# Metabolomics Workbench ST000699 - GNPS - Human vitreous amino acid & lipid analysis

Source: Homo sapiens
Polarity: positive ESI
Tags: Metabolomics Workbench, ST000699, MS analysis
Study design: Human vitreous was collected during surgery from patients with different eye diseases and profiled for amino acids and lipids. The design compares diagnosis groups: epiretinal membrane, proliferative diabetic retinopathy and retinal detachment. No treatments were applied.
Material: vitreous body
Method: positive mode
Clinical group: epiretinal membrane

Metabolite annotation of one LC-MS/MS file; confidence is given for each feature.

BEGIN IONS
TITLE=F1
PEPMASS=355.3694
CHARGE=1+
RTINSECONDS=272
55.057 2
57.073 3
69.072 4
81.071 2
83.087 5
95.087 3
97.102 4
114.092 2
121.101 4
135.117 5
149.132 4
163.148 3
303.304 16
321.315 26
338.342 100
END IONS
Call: Tentative composition C22H47N2O+.
Peak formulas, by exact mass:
- m/z 338.342 C22H44NO+ loss of NH3
- m/z 135.117 C10H15+
- m/z 97.102 C7H13+

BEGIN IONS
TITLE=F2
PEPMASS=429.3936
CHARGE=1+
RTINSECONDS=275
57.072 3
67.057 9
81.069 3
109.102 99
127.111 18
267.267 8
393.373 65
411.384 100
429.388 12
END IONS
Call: Likely formula C26H52O4 ([M+H]+, ion C26H53O4+). Likely class: Fatty Acyls.
Peak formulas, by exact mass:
- m/z 411.384 C26H51O3+ loss of H2O
- m/z 393.373 C26H49O2+ loss of 2 H2O
- m/z 267.267 C18H35O+ loss of C8H18O3
- m/z 127.111 C8H15O+
- m/z 109.102 C8H13+

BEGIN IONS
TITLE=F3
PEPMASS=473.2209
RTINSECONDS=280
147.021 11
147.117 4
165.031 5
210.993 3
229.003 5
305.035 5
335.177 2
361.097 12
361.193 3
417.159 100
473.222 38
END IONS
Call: No confident match or formula.

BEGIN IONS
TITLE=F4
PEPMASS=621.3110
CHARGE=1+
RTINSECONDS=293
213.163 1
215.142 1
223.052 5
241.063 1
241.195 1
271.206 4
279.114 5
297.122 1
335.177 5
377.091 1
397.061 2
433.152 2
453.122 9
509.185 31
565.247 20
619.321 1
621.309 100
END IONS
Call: Likely formula C33H50O7P2 ([M+H]+, ion C33H51O7P2+). Likely class: Benzene and substituted derivatives.
Peak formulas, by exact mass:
- m/z 621.309 C33H51O7P2+ precursor
- m/z 565.247 C29H43O7P2+ loss of C4H8
- m/z 509.185 C25H35O7P2+ loss of C8H16
- m/z 453.122 C21H27O7P2+ loss of C12H24
- m/z 433.152 C19H31O7P2+ loss of C14H20
- m/z 397.061 C17H19O7P2+
- m/z 271.206 C19H27O+
- m/z 223.052 C11H12O3P+
- m/z 215.142 C15H19O+
Structure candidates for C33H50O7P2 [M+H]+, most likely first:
- CC(C)(C)c1ccc(OP2OCC3(CO2)COP(=O)(Oc2ccc(C(C)(C)C)cc2C(C)(C)C)OC3)c(C(C)(C)C)c1: 30%
- CC(C)(C)c1ccc(OP2(=O)OCC3(CO2)COP(=O)(c2ccc(C(C)(C)C)cc2C(C)(C)C)OC3)c(C(C)(C)C)c1 (in silico): 4%
- other: 66%

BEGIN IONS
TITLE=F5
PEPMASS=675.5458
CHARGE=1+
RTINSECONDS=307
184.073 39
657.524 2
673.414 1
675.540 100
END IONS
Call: Level 3: SM 32:1;O2 | C37H75N2O6P | [M+H]+.
Peak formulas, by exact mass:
- m/z 675.540 C37H76N2O6P+ precursor
- m/z 184.073 C5H15NO4P+

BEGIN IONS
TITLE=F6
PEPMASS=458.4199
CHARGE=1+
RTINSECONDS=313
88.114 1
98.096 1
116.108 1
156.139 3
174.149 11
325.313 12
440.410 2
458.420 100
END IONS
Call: Likely formula C27H55NO4 ([M+H]+, ion C27H56NO4+). Likely class: Fatty Acyls.
Peak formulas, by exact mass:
- m/z 458.420 C27H56NO4+ precursor
- m/z 440.410 C27H54NO3+ loss of H2O
- m/z 325.313 C21H41O2+ loss of C6H15NO2
- m/z 174.149 C9H20NO2+
- m/z 156.139 C9H18NO+
- m/z 116.108 C6H14NO+
- m/z 98.096 C6H12N+
Structure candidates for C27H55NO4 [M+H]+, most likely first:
- CCCCCCCCCCCCCCCCCC(=O)OC(C)CN(CC(C)O)CC(C)O (in silico): 10%
- other: 90%

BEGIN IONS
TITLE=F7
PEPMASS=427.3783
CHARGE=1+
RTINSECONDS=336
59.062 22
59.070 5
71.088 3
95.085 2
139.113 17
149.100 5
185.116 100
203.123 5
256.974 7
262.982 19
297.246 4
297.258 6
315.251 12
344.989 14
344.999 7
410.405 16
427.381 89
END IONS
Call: Likely formula C26H50O4 ([M+H]+, ion C26H51O4+). Likely class: Fatty Acyls.
Peak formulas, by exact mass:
- m/z 427.381 C26H51O4+ precursor
- m/z 185.116 C10H17O3+
- m/z 139.113 C9H15O+
Structure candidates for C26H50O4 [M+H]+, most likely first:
- Dioctyl sebacate, CCCCCCCCOC(=O)CCCCCCCCC(=O)OCCCCCCCC: 21%
- bis (2ethylhexyl) sebacate, CCCCC(CC)COC(=O)CCCCCCCCC(=O)OCC(CC)CCCC: 8%
- other: 71%

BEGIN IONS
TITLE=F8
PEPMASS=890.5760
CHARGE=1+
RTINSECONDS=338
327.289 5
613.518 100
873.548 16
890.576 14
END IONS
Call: Likely formula C46H81O13P ([M+NH4]+, ion C46H85NO13P+). Likely class: Glycerophospholipids.
Peak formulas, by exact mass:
- m/z 890.576 C46H85NO13P+ precursor
- m/z 873.548 C46H82O13P+ loss of NH3
- m/z 613.518 C40H69O4+
- m/z 327.289 C20H39O3+

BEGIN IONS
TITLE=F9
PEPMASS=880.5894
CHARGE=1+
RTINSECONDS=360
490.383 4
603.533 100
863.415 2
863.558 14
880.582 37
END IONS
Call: [M+NH4]+ of PI 36:2, C45H83O13P (rule-based lipid annotation).
Peak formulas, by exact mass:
- m/z 880.582 C45H87NO13P+ precursor
- m/z 603.533 C39H71O4+

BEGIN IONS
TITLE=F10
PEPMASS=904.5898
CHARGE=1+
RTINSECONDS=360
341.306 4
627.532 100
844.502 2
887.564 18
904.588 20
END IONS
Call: Lipid: PI 38:4 (C47H83O13P, [M+NH4]+).
Peak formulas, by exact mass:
- m/z 904.588 C47H87NO13P+ precursor
- m/z 887.564 C47H84O13P+ loss of NH3
- m/z 627.532 C41H71O4+
- m/z 341.306 C21H41O3+

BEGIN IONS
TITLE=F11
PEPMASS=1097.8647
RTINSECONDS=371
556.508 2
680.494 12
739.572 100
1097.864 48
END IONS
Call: Not annotated.

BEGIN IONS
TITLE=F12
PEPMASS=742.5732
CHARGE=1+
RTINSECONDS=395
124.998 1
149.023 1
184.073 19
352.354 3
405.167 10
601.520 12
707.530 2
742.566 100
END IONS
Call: Lipid: PC O-34:3 (C42H80NO7P, [M+H]+).
Peak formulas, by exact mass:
- m/z 601.520 C39H69O4+ loss of C3H12NO3P
- m/z 184.073 C5H15NO4P+

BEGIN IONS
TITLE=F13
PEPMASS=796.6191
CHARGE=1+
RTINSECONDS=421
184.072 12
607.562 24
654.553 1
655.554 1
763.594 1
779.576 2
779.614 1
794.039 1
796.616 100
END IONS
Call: [M+H]+ of PC O-38:4, C46H86NO7P (rule-based lipid annotation). Only the total of carbons and double bonds is known.
Peak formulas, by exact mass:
- m/z 796.616 C46H87NO7P+ precursor
- m/z 184.072 C5H15NO4P+

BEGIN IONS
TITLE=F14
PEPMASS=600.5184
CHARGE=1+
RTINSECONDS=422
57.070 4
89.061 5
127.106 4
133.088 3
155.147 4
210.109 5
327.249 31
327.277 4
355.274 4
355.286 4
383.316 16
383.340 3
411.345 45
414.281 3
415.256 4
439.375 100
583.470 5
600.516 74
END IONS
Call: Lipid: TG 32:0 (C35H66O6, [M+NH4]+).
Peak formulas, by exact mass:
- m/z 600.516 C35H70NO6+ precursor
- m/z 411.345 C25H47O4+ loss of C10H23NO2
- m/z 383.316 C23H43O4+

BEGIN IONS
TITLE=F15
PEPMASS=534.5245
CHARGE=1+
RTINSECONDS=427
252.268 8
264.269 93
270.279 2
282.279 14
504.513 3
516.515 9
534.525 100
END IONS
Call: Composition C35H68NO2+; not identified further. Likely class: Sphingolipids.
Peak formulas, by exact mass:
- m/z 534.525 C35H68NO2+ precursor
- m/z 516.515 C35H66NO+ loss of H2O
- m/z 282.279 C18H36NO+
- m/z 264.269 C18H34N+
- m/z 252.268 C17H34N+

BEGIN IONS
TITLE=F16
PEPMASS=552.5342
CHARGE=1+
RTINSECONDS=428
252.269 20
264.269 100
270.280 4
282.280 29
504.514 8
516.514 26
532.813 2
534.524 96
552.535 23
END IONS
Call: Lipid: Cer 18:1;O2/17:0 (C35H69NO3, [M+H]+).
Peak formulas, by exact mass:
- m/z 552.535 C35H70NO3+ precursor
- m/z 534.524 C35H68NO2+ loss of H2O
- m/z 516.514 C35H66NO+ loss of 2 H2O
- m/z 504.514 C34H66NO+ loss of CH4O2
- m/z 282.280 C18H36NO+
- m/z 270.280 C17H36NO+
- m/z 264.269 C18H34N+
- m/z 252.269 C17H34N+

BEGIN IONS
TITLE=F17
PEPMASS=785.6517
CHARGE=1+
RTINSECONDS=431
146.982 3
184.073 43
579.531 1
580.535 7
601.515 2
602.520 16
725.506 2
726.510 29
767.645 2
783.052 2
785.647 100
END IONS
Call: Lipid SM 40:2;O2 (C45H89N2O6P, [M+H]+); chains and positions are not fixed.
Peak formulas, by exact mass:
- m/z 785.647 C45H90N2O6P+ precursor
- m/z 767.645 C45H88N2O5P+ loss of H2O
- m/z 184.073 C5H15NO4P+

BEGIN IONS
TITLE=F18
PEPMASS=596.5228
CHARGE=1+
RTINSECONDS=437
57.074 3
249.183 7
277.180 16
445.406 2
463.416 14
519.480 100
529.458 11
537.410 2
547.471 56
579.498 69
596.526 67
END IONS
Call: Tentative composition C36H70NO5+.
Peak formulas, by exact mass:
- m/z 596.526 C36H70NO5+ precursor
- m/z 579.498 C36H67O5+ loss of NH3
- m/z 547.471 C35H63O4+ loss of CH7NO
- m/z 519.480 C34H63O3+ loss of C2H7NO2
- m/z 463.416 C30H55O3+ loss of C6H15NO2
- m/z 277.180 C17H25O3+
- m/z 249.183 C16H25O2+

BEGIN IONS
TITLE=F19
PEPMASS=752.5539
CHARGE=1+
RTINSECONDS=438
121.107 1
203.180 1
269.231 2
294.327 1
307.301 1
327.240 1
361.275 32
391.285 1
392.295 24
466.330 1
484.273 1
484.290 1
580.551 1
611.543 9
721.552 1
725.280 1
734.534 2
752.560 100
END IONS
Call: Composition C43H79NO7P+; not identified further. Likely class: Glycerophospholipids.
Peak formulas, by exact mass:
- m/z 752.560 C43H79NO7P+ precursor
- m/z 611.543 C41H71O3+ loss of C2H8NO4P
- m/z 466.330 C23H49NO6P+
- m/z 361.275 C23H37O3+
- m/z 203.180 C15H23+

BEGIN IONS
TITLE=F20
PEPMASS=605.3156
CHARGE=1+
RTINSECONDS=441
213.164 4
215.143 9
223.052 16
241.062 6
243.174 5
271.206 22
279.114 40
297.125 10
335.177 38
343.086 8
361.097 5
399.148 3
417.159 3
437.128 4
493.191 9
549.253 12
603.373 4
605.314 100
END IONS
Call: [M+H]+ of C33H50O6P2. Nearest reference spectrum Bis (2,4-di-tert-butylphenyl) pentaerythritol diphosphite, CC(C)(C)c1ccc(OP2OCC3(CO2)COP(Oc2ccc(C(C)(C)C)cc2C(C)(C)C)OC3)c(C(C)(C)C)c1; the fit is partial, so an isomer is as likely.
Peak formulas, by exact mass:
- m/z 605.314 C33H51O6P2+ precursor
- m/z 271.206 C19H27O+
- m/z 243.174 C17H23O+
- m/z 223.052 C11H12O3P+
- m/z 215.143 C15H19O+
- m/z 213.164 C16H21+

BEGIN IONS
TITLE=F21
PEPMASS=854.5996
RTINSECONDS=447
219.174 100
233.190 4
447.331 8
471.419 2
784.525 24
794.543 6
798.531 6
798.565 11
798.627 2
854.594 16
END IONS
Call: Unassigned.

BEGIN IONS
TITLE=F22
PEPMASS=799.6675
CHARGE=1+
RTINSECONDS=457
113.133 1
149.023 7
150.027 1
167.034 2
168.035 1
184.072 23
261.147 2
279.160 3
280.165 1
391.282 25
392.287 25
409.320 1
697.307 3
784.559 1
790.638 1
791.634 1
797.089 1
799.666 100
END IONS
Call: SM 41:2;O2, C46H91N2O6P, [M+H]+; sphingomyelin by its class-specific fragments.
Peak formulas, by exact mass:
- m/z 799.666 C46H92N2O6P+ precursor
- m/z 261.147 C16H21O3+
- m/z 149.023 C8H5O3+

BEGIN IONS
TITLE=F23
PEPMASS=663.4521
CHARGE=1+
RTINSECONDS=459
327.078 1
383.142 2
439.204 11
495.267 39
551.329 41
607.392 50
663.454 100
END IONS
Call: Putatively Tris(2,4-di-tert-butylphenyl)phosphate (C42H63O4P, [M+H]+): CC(C)(C)c1ccc(OP(=O)(Oc2ccc(C(C)(C)C)cc2C(C)(C)C)Oc2ccc(C(C)(C)C)cc2C(C)(C)C)c(C(C)(C)C)c1. Compound class: Organic phosphoric acids and derivatives.
Peak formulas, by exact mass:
- m/z 663.454 C42H64O4P+ precursor
- m/z 607.392 C38H56O4P+ loss of C4H8
- m/z 551.329 C34H48O4P+ loss of C8H16
- m/z 495.267 C30H40O4P+ loss of C12H24
- m/z 439.204 C26H32O4P+
- m/z 383.142 C22H24O4P+

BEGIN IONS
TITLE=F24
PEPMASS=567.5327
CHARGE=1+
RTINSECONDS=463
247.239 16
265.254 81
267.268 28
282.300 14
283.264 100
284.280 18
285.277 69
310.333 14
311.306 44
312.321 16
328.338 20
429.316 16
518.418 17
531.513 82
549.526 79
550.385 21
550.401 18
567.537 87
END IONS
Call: Composition C36H71O4+; not identified further. Likely class: Fatty Acyls.
Peak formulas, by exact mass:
- m/z 567.537 C36H71O4+ precursor
- m/z 549.526 C36H69O3+ loss of H2O
- m/z 531.513 C36H67O2+ loss of 2 H2O
- m/z 285.277 C18H37O2+
- m/z 283.264 C18H35O2+
- m/z 267.268 C18H35O+
- m/z 265.254 C18H33O+

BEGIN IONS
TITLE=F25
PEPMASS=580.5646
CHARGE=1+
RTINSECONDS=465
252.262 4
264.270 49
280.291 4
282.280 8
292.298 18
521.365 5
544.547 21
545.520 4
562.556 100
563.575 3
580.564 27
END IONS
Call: [M+H]+ of Cer 37:1;O2, C37H73NO3 (rule-based lipid annotation). Sum composition; the individual chains are not resolved.
Peak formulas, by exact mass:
- m/z 580.564 C37H74NO3+ precursor
- m/z 562.556 C37H72NO2+ loss of H2O
- m/z 544.547 C37H70NO+ loss of 2 H2O
- m/z 292.298 C20H38N+
- m/z 282.280 C18H36NO+
- m/z 264.270 C18H34N+

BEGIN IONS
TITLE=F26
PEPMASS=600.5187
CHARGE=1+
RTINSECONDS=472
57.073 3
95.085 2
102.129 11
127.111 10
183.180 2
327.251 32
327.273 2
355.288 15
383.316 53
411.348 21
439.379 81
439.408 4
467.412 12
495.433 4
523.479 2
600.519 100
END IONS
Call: Composition C35H70NO6+; not identified further. Likely class: Glycerolipids.
Peak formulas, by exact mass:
- m/z 600.519 C35H70NO6+ precursor
- m/z 439.379 C27H51O4+ loss of C8H19NO2
- m/z 411.348 C25H47O4+ loss of C10H23NO2
- m/z 383.316 C23H43O4+
- m/z 327.251 C19H35O4+
- m/z 127.111 C8H15O+

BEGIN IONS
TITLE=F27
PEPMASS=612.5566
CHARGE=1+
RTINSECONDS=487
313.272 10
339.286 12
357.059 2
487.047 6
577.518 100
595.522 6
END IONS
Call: Likely formula C37H70O5 ([M+NH4]+, ion C37H74NO5+). Likely class: Glycerolipids.
Peak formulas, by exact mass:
- m/z 577.518 C37H69O4+ loss of H2O + NH3
- m/z 313.272 C19H37O3+

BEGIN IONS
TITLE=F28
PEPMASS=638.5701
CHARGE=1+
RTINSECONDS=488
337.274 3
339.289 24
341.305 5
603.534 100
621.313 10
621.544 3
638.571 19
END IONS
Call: DG 18:1_18:1, C39H72O5, [M+NH4]+; diacylglycerol by its class-specific fragments.
Peak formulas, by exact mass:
- m/z 638.571 C39H76NO5+ precursor
- m/z 603.534 C39H71O4+ loss of H2O + NH3
- m/z 341.305 C21H41O3+
- m/z 339.289 C21H39O3+

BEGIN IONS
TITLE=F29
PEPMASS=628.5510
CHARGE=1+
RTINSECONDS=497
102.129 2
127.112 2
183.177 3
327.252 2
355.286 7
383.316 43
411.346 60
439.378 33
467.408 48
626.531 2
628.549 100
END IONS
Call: Level 3: TG 34:0 | C37H70O6 | [M+NH4]+.
Peak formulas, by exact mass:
- m/z 628.549 C37H74NO6+ precursor
- m/z 467.408 C29H55O4+ loss of C8H19NO2
- m/z 439.378 C27H51O4+ loss of C10H23NO2
- m/z 411.346 C25H47O4+
- m/z 383.316 C23H43O4+
- m/z 355.286 C21H39O4+
- m/z 327.252 C19H35O4+
